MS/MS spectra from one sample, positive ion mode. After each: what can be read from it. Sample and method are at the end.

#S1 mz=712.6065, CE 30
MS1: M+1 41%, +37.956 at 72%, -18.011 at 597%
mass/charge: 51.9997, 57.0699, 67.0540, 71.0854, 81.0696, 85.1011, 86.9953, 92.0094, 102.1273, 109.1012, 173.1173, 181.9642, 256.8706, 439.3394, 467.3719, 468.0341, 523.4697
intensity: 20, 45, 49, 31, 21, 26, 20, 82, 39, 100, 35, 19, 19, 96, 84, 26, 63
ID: Composition C42H82NO7+; not identified further. Class: Glycerolipids. Estimated probability 0.92. Eluted at 21.2 min.

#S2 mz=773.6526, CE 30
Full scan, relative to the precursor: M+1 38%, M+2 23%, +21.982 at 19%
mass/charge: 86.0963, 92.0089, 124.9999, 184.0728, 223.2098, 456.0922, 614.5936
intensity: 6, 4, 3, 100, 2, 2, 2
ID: sphingomyelin; SM 39:1;O2; C44H89N2O6P; [M+H]+. Eluted at 21.3 min.

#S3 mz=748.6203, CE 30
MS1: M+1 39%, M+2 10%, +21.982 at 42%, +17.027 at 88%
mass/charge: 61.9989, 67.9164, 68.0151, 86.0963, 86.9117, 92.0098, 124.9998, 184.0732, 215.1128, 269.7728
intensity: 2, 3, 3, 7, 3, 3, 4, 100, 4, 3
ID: Lipid: PC O-34:0 (C42H86NO7P, [M+H]+). Only the total of carbons and double bonds is known. Eluted at 21.3 min.

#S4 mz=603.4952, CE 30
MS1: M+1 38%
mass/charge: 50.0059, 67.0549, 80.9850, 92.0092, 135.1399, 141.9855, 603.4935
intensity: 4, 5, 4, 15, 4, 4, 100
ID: Ion formula probably C36H68NaO5+. Eluted at 21.3 min.

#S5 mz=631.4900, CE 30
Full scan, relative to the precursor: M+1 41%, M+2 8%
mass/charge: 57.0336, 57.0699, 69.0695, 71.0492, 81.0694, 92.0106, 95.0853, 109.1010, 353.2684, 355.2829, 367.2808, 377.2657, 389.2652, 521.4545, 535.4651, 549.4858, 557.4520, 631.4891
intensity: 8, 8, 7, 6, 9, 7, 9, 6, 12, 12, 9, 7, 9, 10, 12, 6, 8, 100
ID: Peaks explained: 521.4545 C33H61O4+, 355.2829 C21H39O4+, 353.2684 C21H37O4+, 81.0694 C6H9+. Ion formula probably C37H68NaO6+. Eluted at 21.3 min.

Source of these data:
Source: Mus musculus
Instrument: Thermo Q Exactive Orbitrap
Dose: 100 uM
Material: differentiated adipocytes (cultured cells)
Genotype: wild type
Time: 96 h
Treatment: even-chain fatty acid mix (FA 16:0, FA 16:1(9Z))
Strain: 3T3-L1
Dataset: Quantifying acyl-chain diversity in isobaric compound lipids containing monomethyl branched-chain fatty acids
